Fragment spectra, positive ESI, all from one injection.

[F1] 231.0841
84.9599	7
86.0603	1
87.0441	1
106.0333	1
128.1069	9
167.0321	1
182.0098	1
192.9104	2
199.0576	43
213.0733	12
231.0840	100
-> The ion is C8H16NaO6+. Estimated probability 0.96. Elutes at 72 s.
Peak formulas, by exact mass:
  199.0576 C7H12NaO5+
  213.0733 C8H14NaO5+
  231.0840 C8H16NaO6+ precursor

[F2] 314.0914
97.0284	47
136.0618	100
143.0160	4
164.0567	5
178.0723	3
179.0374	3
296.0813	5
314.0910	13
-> 5'-Deoxy-5'-(methylsulfinyl)adenosine, C11H15N5O4S, [M+H]+, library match (level 2). SMILES CS(=O)CC1OC(n2cnc3c(N)ncnc32)C(O)C1O Stereochemistry is not determined. Class: 5'-deoxyribonucleosides. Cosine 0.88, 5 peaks. Elutes at 76 s.
Peak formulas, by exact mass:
  97.0284 C5H5O2+
  136.0618 C5H6N5+ protonated adenine
  143.0160 C6H7O2S+
  164.0567 C6H6N5O+
  178.0723 C7H8N5O+
  314.0910 C11H16N5O4S+ precursor

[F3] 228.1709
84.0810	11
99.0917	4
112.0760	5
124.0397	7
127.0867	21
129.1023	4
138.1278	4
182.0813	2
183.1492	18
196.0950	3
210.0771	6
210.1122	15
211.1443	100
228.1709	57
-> Likely formula C11H21N3O2 ([M+H]+, ion C11H22N3O2+). Estimated probability 0.89. Elutes at 79 s.
Peak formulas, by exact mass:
  84.0810 C5H10N+
  112.0760 C6H10NO+
  124.0397 C6H6NO2+
  127.0867 C6H11N2O+
  183.1492 C10H19N2O+
  211.1443 C11H19N2O2+
  228.1709 C11H22N3O2+ precursor
Possible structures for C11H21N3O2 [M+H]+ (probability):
  3-(4-aminobutyl)-6-propan-2-ylpiperazine-2,5-dione, CC(C)C1NC(=O)C(CCCCN)NC1=O (in silico), p=0.18
  something else, p=0.82

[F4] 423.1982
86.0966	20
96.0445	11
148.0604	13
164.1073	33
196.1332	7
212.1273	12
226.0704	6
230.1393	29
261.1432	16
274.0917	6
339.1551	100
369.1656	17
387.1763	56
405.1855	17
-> Likely formula C17H30N2O10 ([M+H]+, ion C17H31N2O10+). Class: Carboxylic acids and derivatives. Estimated probability 1.00. Elutes at 80 s.
Peak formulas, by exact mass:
  86.0966 C5H12N+
  96.0445 C5H6NO+
  148.0604 C5H10NO4+
  164.1073 C10H14NO+
  196.1332 C11H18NO2+
  212.1273 C11H18NO3+
  226.0704 C10H12NO5+
  230.1393 C11H20NO4+
  274.0917 C11H16NO7+
  339.1551 C16H23N2O6+
  369.1656 C17H25N2O7+
  387.1763 C17H27N2O8+
  405.1855 C17H29N2O9+
Possible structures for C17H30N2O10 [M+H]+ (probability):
  CC(C)CC(NCC(=O)C(O)C(O)C(O)CO)C(=O)NC(CCC(=O)O)C(=O)O (in silico), p=0.14
  N-Fructosyl isoleucylglutamate, CCC(C)C(NCC1(O)OCC(O)C(O)C1O)C(=O)NC(CCC(=O)O)C(=O)O, p=0.05
  CCC(C)C(NCC(=O)C(O)C(O)C(O)CO)C(=O)NC(CCC(=O)O)C(=O)O (in silico), p=0.03
  something else, p=0.78

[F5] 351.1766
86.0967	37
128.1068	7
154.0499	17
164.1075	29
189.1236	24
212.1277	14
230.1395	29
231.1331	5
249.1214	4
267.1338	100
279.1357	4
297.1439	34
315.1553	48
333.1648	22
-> Likely formula C14H26N2O8 ([M+H]+, ion C14H27N2O8+). Class: Carboxylic acids and derivatives. Estimated probability 0.99. Elutes at 81 s.
Peak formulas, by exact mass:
  86.0967 C5H12N+
  128.1068 C7H14NO+
  154.0499 C7H8NO3+
  164.1075 C10H14NO+
  189.1236 C8H17N2O3+
  212.1277 C11H18NO3+
  230.1395 C11H20NO4+
  231.1331 C10H19N2O4+
  267.1338 C13H19N2O4+
  297.1439 C14H21N2O5+
  315.1553 C14H23N2O6+
  333.1648 C14H25N2O7+
Possible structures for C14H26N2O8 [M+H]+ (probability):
  CC(C)CC(NCC(=O)C(O)C(O)C(O)CO)C(=O)NCC(=O)O (in silico), p=0.10
  CC(C)CC(NC(C=O)C(O)C(O)C(O)CO)C(=O)NCC(=O)O (in silico), p=0.03
  something else, p=0.87

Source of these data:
Source: Fusarium culmorum
Instrument: Q-Exactive
Preparation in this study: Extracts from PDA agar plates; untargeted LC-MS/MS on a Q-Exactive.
Medium: PDA agar
Treatment: monoculture
Data set: Fusarium - Serratia Interaction
